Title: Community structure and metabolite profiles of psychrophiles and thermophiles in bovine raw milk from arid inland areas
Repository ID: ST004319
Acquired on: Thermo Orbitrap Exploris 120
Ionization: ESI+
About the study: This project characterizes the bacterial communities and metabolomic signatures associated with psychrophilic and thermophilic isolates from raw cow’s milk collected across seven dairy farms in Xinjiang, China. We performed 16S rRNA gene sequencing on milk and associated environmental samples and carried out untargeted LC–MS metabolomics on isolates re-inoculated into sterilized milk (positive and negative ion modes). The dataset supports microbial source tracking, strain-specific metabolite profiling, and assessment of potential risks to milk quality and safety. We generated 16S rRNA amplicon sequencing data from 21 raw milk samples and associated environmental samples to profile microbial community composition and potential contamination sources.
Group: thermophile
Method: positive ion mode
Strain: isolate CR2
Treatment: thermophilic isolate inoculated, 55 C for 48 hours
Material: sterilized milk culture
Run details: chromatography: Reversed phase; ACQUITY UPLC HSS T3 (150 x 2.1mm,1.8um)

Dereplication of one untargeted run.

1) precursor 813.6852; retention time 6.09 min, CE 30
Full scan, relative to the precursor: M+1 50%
strong (>30%): 184.0736 [C5H15NO4P+]
medium (5-30%): 86.0966 [C5H12N+]
weak (<5%): 185.0770
Annotation: Fragments are those of a sphingomyelin. Mass fits SM 42:2;O2, C47H93N2O6P, as [M+H]+.

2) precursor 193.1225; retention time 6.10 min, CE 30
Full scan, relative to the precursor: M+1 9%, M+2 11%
strong (>30%): 71.0493 [C4H7O+] 193.1224 [precursor]
medium (5-30%): 58.0653 95.0493 [C6H7O+ loss of C6H10O] 95.0855 [C7H11+ loss of C5H6O2] 123.0807 [C8H11O+ loss of C4H6O] 133.0650 [C9H9O+ loss of C3H8O] 135.0439 [C8H7O2+ loss of C4H10] 147.0806 [C10H11O+ loss of C2H6O] 165.0914 [C10H13O2+ loss of C2H4] 167.0704 175.1125 [C12H15O+ loss of H2O]
weak (<5%): 151.1122 [C10H15O+ loss of C2H2O]
Annotation: The ion is C12H17O2+.

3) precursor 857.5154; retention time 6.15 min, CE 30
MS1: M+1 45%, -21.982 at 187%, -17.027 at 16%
strong (>30%): 283.0197 [C6H13NaO9P+]
medium (5-30%): 95.0859 [C7H11+] 575.5059
weak (<5%): 109.1014 203.0534 265.0084 [C6H11NaO8P+] 576.5081
Annotation: Ion C43H79NaO13P+, likely [M+Na]+ of C43H79O13P; structure open.

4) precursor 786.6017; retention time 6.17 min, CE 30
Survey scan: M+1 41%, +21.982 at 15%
strong (>30%): 184.0736 [C5H15NO4P+]
weak (<5%): 86.0965 [C5H12N+] 185.0769
Annotation: Level 3: PC 36:2 | C44H84NO8P | [M+H]+.

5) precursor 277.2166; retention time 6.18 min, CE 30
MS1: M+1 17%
strong (>30%): 79.0543 [C6H7+] 81.0699 [C6H9+] 93.0700 [C7H9+] 95.0856 [C7H11+] 107.0857 [C8H11+] 121.1013 [C9H13+] 135.1170 [C10H15+] 149.1327 [C11H17+] 277.2162 [precursor]
medium (5-30%): 55.0543 [C4H7+] 67.0544 [C5H7+] 69.0700 [C5H9+] 109.1012 [C8H13+] 133.1013 [C10H13+]
Annotation: The ion is C18H29O2+.

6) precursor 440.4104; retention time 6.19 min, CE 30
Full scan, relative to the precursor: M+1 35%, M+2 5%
strong (>30%): 283.2637 [C18H35O2+] 340.3215 [C21H42NO2+] 440.4105 [precursor]
medium (5-30%): 62.0601 [C2H8NO+] 85.0649 [C5H9O+] 102.0915 [C5H12NO+] 284.2673 300.2903 [C18H38NO2+] 341.3249
weak (<5%): 123.1168 [C9H15+]
Annotation: Ion C27H54NO3+, likely [M+H]+ of C27H53NO3; structure open.
Candidates for C27H53NO3 [M+H]+, with the chance of each: CCCCCCCCCCCCCCCC(=O)OCCN1C(C)(C)CC(O)CC1(C)C (in silico) (20%); not listed (80%)

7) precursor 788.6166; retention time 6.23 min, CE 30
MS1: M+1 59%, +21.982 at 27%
strong (>30%): 184.0736 [C5H15NO4P+]
medium (5-30%): 185.0768
weak (<5%): 86.0964 [C5H12N+]
Annotation: Lipid PC 36:1 (C44H86NO8P, [M+H]+); chains and positions are not fixed.

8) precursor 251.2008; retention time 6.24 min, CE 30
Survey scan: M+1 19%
strong (>30%): 57.0700 [C4H9+] 67.0545 [C5H7+] 81.0701 [C6H9+] 85.0650 [C5H9O+] 95.0855 [C7H11+] 109.1009 [C8H13+]
medium (5-30%): 55.0543 [C4H7+] 97.1016 [C7H13+] 107.0858 [C8H11+] 121.1012 [C9H13+] 123.1168 [C9H15+] 127.0757 [C7H11O2+] 133.1017 [C10H13+] 251.2005 [precursor]
Annotation: The ion is C16H27O2+.

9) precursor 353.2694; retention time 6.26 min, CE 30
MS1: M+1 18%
strong (>30%): 67.0546 [C5H7+] 81.0697 [C6H9+] 93.0702 [C7H9+] 95.0859 [C7H11+] 103.0755 [C5H11O2+] 109.1013 [C8H13+] 121.1014 [C9H13+] 123.1172 [C9H15+] 135.1173 [C10H15+] 261.2223 [C18H29O+ loss of C3H8O3]
medium (5-30%): 59.0494 [C3H7O+] 107.0859 [C8H11+] 161.1329 173.1323 [C13H17+]
Annotation: C21H36O4, [M+H]+: MG 18:3 or an isomer (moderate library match).

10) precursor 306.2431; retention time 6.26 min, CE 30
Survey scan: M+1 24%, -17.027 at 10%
strong (>30%): 194.1179 [C11H16NO2+] 250.1808 [C15H24NO2+ loss of C4H8]
medium (5-30%): 57.0700 [C4H9+] 165.1277 [C11H17O+] 195.1217 251.1845
Annotation: The ion is C19H32NO2+. Class: Benzene and substituted derivatives.

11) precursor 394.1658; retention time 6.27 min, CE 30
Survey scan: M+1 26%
strong (>30%): 362.1395 [C22H20NO4+ loss of CH4O]
medium (5-30%): 347.1156 [C21H17NO4+•] 363.1425
weak (<5%): 155.0107 348.1194
Annotation: Best ion formula, uncertain: C23H24NO5+.

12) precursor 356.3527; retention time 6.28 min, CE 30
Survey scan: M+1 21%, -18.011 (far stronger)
strong (>30%): 338.3425 [C22H44NO+ loss of H2O] 356.3521 [precursor]
medium (5-30%): 100.0760 [C5H10NO+] 339.3440
weak (<5%): 60.0441
Annotation: Ion C22H46NO2+, likely [M+H]+ of C22H45NO2; structure open.

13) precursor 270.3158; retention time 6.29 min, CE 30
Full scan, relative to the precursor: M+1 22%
strong (>30%): 57.0700 [C4H9+] 71.0857 [C5H11+] 85.1013 [C6H13+] 270.3159 [precursor]
weak (<5%): 86.1043
Annotation: The ion is C18H40N+.

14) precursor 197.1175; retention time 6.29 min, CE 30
strong (>30%): 57.0700 [C4H9+] 97.0286 [C5H5O2+] 141.0549 [C7H9O3+ loss of C4H8] 179.1071 [C11H15O2+ loss of H2O]
medium (5-30%): 81.0335 [C5H5O+] 83.0856 [C6H11+] 95.0493 [C6H7O+] 99.0443 [C5H7O2+ loss of C6H10O] 105.0337 [C7H5O+ loss of C4H12O2] 123.0443 [C7H7O2+ loss of C4H10O] 137.0968 [C9H13O+ loss of C2H4O2] 141.0913 [C8H13O2+ loss of C3H4O] 151.1121 [C10H15O+ loss of CH2O2] 197.1171 [precursor]
Annotation: The ion is C11H17O3+.

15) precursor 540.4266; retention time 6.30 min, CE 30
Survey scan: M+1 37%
strong (>30%): 340.3214 [C21H42NO2+]
medium (5-30%): 81.0699 [C6H9+] 102.0915 [C5H12NO+] 123.1170 [C9H15+] 283.2637 [C18H35O2+] 341.3250 366.3369 [C23H44NO2+] 540.4258 [precursor]
weak (<5%): 284.2658
Annotation: The ion is C31H58NO6+.

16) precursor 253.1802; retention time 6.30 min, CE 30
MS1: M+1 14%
strong (>30%): 57.0700 [C4H9+] 141.0548 [C7H9O3+] 179.1069 [C11H15O2+ loss of C4H10O] 197.1175 [C11H17O3+ loss of C4H8]
medium (5-30%): 69.0699 [C5H9+] 83.0856 [C6H11+] 95.0857 [C7H11+] 97.0286 [C5H5O2+] 99.0444 [C5H7O2+] 123.0443 [C7H7O2+] 142.0585 151.1128 [C10H15O+] 180.1105 198.1208
Annotation: Ion C15H25O3+, likely [M+H]+ of C15H24O3; structure open.
Candidates for C15H24O3 [M+H]+, with the chance of each: 5,7-ditert-butyl-8-oxabicyclo[3.2.1]octane-3,6-dione, CC(C)(C)C1C(=O)C2(C(C)(C)C)CC(=O)CC1O2 (9%); CC(C)(C)CC(=O)C=CC=CC(=O)OC(C)(C)C (in silico) (4%); not listed (87%)

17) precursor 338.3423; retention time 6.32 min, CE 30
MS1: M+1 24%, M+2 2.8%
strong (>30%): 57.0700 [C4H9+] 69.0700 [C5H9+] 71.0856 [C5H11+] 81.0699 [C6H9+] 83.0856 [C6H11+] 95.0856 [C7H11+] 97.1013 [C7H13+] 100.0758 [C5H10NO+] 109.1012 [C8H13+] 111.1170 [C8H15+] 114.0915 [C6H12NO+] 121.1013 [C9H13+] 135.1169 [C10H15+] 338.3424 [precursor]
Annotation: The ion is C22H44NO+.

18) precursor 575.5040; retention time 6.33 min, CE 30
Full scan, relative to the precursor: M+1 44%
strong (>30%): 67.0544 [C5H7+] 71.0856 [C5H11+] 81.0700 [C6H9+] 83.0856 [C6H11+] 85.1012 [C6H13+] 95.0857 [C7H11+] 109.1013 [C8H13+]
medium (5-30%): 69.0700 [C5H9+] 93.0700 [C7H9+] 97.1013 [C7H13+] 107.0857 [C8H11+] 121.1013 [C9H13+] 123.1170 [C9H15+] 575.5059 [precursor]
Annotation: The ion is C37H67O4+. Class: Glycerolipids.

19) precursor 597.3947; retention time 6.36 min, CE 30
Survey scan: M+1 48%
strong (>30%): 121.1012 [C9H13+] 135.1170 [C10H15+] 147.1169 [C11H15+] 351.1588 [C22H23O4+] 393.2056 [C25H29O4+] 555.3472 [C37H47O4+ loss of C3H6] 597.3951 [precursor]
medium (5-30%): 81.0699 [C6H9+] 93.0699 [C7H9+] 95.0856 [C7H11+] 107.0856 [C8H11+] 149.1327 [C11H17+] 203.1794 [C15H23+] 447.2526 [C29H35O4+]
Annotation: Best ion formula, uncertain: C40H53O4+.

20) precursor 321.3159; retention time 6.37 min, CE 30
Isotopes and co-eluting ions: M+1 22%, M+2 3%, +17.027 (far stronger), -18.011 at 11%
strong (>30%): 55.0543 [C4H7+] 57.0700 [C4H9+] 69.0700 [C5H9+] 81.0699 [C6H9+] 83.0856 [C6H11+] 95.0856 [C7H11+] 97.1013 [C7H13+] 109.1013 [C8H13+] 111.1170 [C8H15+] 303.3054 [C22H39+ loss of H2O] 321.3156 [precursor]
medium (5-30%): 67.0543 [C5H7+] 71.0856 [C5H11+] 121.1013 [C9H13+]
Annotation: The ion is C22H41O+. Class: Fatty Acyls.

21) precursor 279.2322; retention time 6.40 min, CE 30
strong (>30%): 67.0544 [C5H7+] 81.0700 [C6H9+] 95.0858 [C7H11+] 109.1015 [C8H13+] 149.0236
medium (5-30%): 55.0543 [C4H7+] 57.0703 [C4H9+] 69.0701 [C5H9+] 83.0859 [C6H11+] 123.1171 [C9H15+] 133.1018 [C10H13+] 135.1164 [C10H15+] 137.1334 [C10H17+] 219.0579
Annotation: The ion is C18H31O2+. May be an in-source fragment.

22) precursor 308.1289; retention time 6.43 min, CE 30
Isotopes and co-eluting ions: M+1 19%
strong (>30%): 308.1284 [precursor]
weak (<5%): 121.0648 [C8H9O+] 135.0441 [C8H7O2+] 145.0650 [C10H9O+] 161.0600 [C10H9O2+] 172.0758 [C11H10NO+] 200.0713 [C12H10NO2+] 250.0991 [C17H14O2+•] 263.1071 [C18H15O2+ loss of CH3NO] 265.1107 [C17H15NO2+•] 276.1031 [C18H14NO2+ loss of CH4O] 280.1337 [C18H18NO2+ loss of CO] 285.0101 293.1054 [C18H15NO3+•]
Annotation: Best ion formula, uncertain: C19H18NO3+.
Candidates for C19H17NO3 [M+H]+, with the chance of each: 2-(4-methoxyphenyl)-3,8-dimethylquinoline-4-carboxylic acid, COc1ccc(-c2nc3c(C)cccc3c(C(=O)O)c2C)cc1 (12%); not listed (88%)

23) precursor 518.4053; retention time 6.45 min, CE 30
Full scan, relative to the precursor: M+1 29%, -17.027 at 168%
strong (>30%): 269.2480 [C17H33O2+]
medium (5-30%): 69.0700 [C5H9+] 101.0600 [C5H9O2+] 111.0442 [C6H7O2+] 129.0550 [C6H9O3+] 147.0656 [C6H11O4+] 149.0451 [C5H9O5+] 167.0558 [C5H11O6+] 183.1737 [C12H23O+] 215.1276 [C11H19O4+] 270.2509 299.0623 301.2006 [C16H29O5+]
weak (<5%): 344.9767
Annotation: Ion C28H56NO7+, likely [M+NH4]+ of C28H52O7; structure open.

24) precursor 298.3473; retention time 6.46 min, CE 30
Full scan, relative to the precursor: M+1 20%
strong (>30%): 298.3474 [precursor]
weak (<5%): 57.0700 [C4H9+] 69.0701 [C5H9+] 71.0856 [C5H11+] 85.1012 [C6H13+]
Annotation: The ion is C20H44N+.

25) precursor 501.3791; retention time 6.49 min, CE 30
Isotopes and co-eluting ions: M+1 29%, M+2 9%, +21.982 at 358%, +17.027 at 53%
strong (>30%): 69.0700 [C5H9+] 111.0443 [C6H7O2+] 269.2480 [C17H33O2+]
medium (5-30%): 95.0857 [C7H11+] 101.0598 [C5H9O2+] 109.1014 [C8H13+] 129.0548 [C6H9O3+] 183.1747 [C12H23O+] 201.1854 [C12H25O2+] 215.1281 [C11H19O4+] 270.2516 301.2014 [C16H29O5+]
weak (<5%): 57.0701 [C4H9+] 71.0856 [C5H11+]
Annotation: Ion C28H53O7+, likely [M+H]+ of C28H52O7; structure open. This ion alone may not settle the call.

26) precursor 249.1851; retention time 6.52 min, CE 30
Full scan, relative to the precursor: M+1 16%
strong (>30%): 193.1225 [C12H17O2+ loss of C4H8] 249.1853 [precursor]
medium (5-30%): 57.0700 [C4H9+] 137.0601 [C8H9O2+] 161.0959 [C11H13O+ loss of C5H12O] 194.1259
Annotation: The ion is C16H25O2+.

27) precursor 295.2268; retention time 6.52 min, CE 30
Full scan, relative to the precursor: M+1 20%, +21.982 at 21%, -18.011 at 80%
strong (>30%): 67.0544 [C5H7+] 71.0857 [C5H11+] 81.0700 [C6H9+] 93.0699 [C7H9+] 95.0856 [C7H11+] 99.0809 [C6H11O+] 105.0700 [C8H9+] 107.0860 [C8H11+] 109.1012 [C8H13+] 119.0859 [C9H11+] 121.1015 [C9H13+] 135.1170 [C10H15+] 151.1116 [C10H15O+] 179.1428 [C12H19O+]
Annotation: Tentative: FA 18:3;O (C18H30O3, [M+H]+).

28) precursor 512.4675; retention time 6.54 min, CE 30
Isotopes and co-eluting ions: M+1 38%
strong (>30%): 368.3527 [C23H46NO2+]
medium (5-30%): 62.0602 [C2H8NO+] 73.0285 [C3H5O2+] 89.0600 102.0914 [C5H12NO+] 123.1171 [C9H15+] 129.0911 [C7H13O2+] 311.2950 [C20H39O2+] 328.3202 369.3557 512.4663 [precursor]
weak (<5%): 59.0494 85.0650 103.0756 [C5H11O2+]
Annotation: The ion is C31H62NO4+.

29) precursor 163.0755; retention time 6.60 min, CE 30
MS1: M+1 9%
strong (>30%): 105.0336 [C7H5O+ loss of C3H6O]
medium (5-30%): 106.0368 113.9639 163.0756 [precursor]
weak (<5%): 154.9906
Annotation: The ion is C10H11O2+.
Candidates for C10H10O2 [M+H]+, with the chance of each: Benzoylacetone, CC(=O)CC(=O)c1ccccc1 (41%); Allyl benzoate, C=CCOC(=O)c1ccccc1 (10%); not listed (49%)

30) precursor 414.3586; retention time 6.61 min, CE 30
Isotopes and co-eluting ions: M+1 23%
strong (>30%): 73.0285 [C3H5O2+] 368.3527 [C23H46NO2+ loss of CH2O2] 414.3586 [precursor]
medium (5-30%): 97.0647 [C6H9O+] 109.0648 [C7H9O+] 116.0707 [C5H10NO2+] 119.0856 [C9H11+] 296.3318 [C20H42N+] 342.3352 369.3555
weak (<5%): 57.0698 [C4H9+] 71.0857 [C5H11+] 85.1012 [C6H13+] 344.9760
Annotation: The ion is C24H48NO4+.

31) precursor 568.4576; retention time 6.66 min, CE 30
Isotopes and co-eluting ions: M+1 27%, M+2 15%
strong (>30%): 368.3528 [C23H46NO2+]
medium (5-30%): 81.0700 [C6H9+] 102.0915 [C5H12NO+] 123.1170 [C9H15+] 311.2950 [C20H39O2+] 369.3562 394.3683 [C25H48NO2+] 568.4589 [precursor]
weak (<5%): 312.2976
Annotation: The ion is C33H62NO6+.

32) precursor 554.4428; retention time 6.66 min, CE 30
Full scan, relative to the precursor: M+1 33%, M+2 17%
strong (>30%): 340.3216 [C21H42NO2+]
medium (5-30%): 81.0700 [C6H9+] 102.0916 [C5H12NO+] 123.1169 [C9H15+] 283.2637 [C18H35O2+] 341.3252 366.3366 [C23H44NO2+]
weak (<5%): 62.0603 89.0600 115.0394 554.4391 [precursor]
Annotation: The ion is C32H60NO6+.

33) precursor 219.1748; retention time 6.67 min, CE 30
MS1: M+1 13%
strong (>30%): 219.1746 [precursor]
medium (5-30%): 57.0700 [C4H9+] 163.1124 [C11H15O+ loss of C4H8]
weak (<5%): 93.0697 [C7H9+] 95.0854 [C7H11+] 121.1017 [C9H13+ loss of C6H10O] 133.1013 [C10H13+ loss of C5H10O] 135.0805 [C9H11O+ loss of C6H12] 135.1173 [C10H15+ loss of C5H8O] 149.1330 [C11H17+ loss of C4H6O] 159.1169 [C12H15+ loss of C3H8O] 161.1329 [C12H17+ loss of C3H6O] 177.1264 203.1430 [C14H19O+ loss of CH4]
Annotation: The ion is C15H23O+.
